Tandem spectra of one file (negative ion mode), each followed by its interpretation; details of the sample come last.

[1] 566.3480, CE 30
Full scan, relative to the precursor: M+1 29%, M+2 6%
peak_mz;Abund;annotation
78.9579;3;
281.2182;2;
281.2496;100;C18H33O2-
282.2534;5;
506.3256;14;C25H49NO7P-
What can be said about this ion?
lysophosphatidylcholine; LPC 18:1; C26H52NO7P; [M+HCOO]-. Eluted at 478 s.

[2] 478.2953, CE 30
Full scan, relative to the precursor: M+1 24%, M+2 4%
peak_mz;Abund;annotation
78.9580;21;
140.0112;4;
165.1292;3;
165.1575;4;
196.0383;6;C5H11NO5P-
281.2496;100;C18H33O2-
282.2538;5;
333.9364;3;
418.3137;5;
432.0880;3;
478.2941;21;precursor
Identity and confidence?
LPE 18:1, C23H46NO7P, [M-H]-; lysophosphatidylethanolamine by its class-specific fragments. Eluted at 490 s.

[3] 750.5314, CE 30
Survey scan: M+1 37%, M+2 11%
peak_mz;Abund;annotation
78.0345;12;C5H4N-
78.9578;58;
95.1157;12;
165.0336;19;C5H10O4P-
168.0429;16;C4H11NO4P-
176.0344;15;C2H11NO6P-
227.2025;100;C14H27O2-
255.2339;98;C16H31O2-
391.2570;16;
660.3464;27;
Which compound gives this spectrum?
Ion C39H77NO10P-, likely [M+HCOO]- of C38H76NO8P; structure open. Likely class: Glycerophospholipids. Eluted at 572 s.

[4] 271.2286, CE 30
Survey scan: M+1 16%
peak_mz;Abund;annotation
106.9846;2;
204.1355;2;
223.2074;3;
225.2227;88;C15H29O-
226.2255;4;
271.2289;100;precursor
What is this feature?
The ion is C16H31O3-. Likely class: Fatty Acyls. Eluted at 595 s.

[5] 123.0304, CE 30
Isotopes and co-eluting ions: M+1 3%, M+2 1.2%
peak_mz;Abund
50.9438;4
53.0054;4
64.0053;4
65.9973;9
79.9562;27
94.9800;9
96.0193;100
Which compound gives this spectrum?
Not annotated. Eluted at 774 s.

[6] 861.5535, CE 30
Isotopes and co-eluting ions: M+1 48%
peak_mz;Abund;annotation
69.9180;8;
78.9578;57;
152.9950;21;
164.9331;14;
164.9452;15;
173.1708;11;
205.0642;9;C8H14O4P-
241.0134;21;C6H10O8P-
266.0883;11;
281.2499;100;C18H33O2-
305.2686;12;
329.9958;10;
491.0913;10;
564.2191;12;
627.4281;11;C31H64O10P-
702.8167;12;
749.5648;11;
What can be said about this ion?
phosphatidylinositol; PI 18:1_18:1; C45H83O13P; [M-H]-. Eluted at 849 s.

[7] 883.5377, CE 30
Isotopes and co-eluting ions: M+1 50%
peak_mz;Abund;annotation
78.9579;100;
96.9685;28;
98.8936;5;
152.9950;45;
161.0132;6;
164.9470;10;
223.0025;8;C6H8O7P-
241.0123;38;C6H10O8P-
281.2505;83;C18H33O2-
303.2349;13;C20H31O2-
616.8762;6;
641.8675;7;
659.7781;10;
788.1627;9;
Which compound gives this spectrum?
Level 3: PI 18:1_20:4 | C47H81O13P | [M-H]-. Eluted at 872 s.

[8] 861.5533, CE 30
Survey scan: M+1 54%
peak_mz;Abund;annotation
69.9586;6;
78.9580;52;
96.9686;14;
101.9549;8;
152.9957;15;C3H6O5P-
164.9474;13;
197.1882;7;
241.0118;12;C6H10O8P-
281.2488;100;C18H33O2-
341.3216;9;C25H41-
366.0801;7;
431.9828;8;
689.8885;9;
788.1357;8;
What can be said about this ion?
phosphatidylinositol; PI 18:1_18:1; C45H83O13P; [M-H]-. Eluted at 883 s.

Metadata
Source: Homo sapiens
MS platform: Thermo Q Exactive Orbitrap
Run details: method: negative mode, reversed phase; material: cultured cells; strain: T24 bladder cancer cell line; time: 24 h; treatment: Hypoxia plus glucose restriction; sample source: T24 cells
Title: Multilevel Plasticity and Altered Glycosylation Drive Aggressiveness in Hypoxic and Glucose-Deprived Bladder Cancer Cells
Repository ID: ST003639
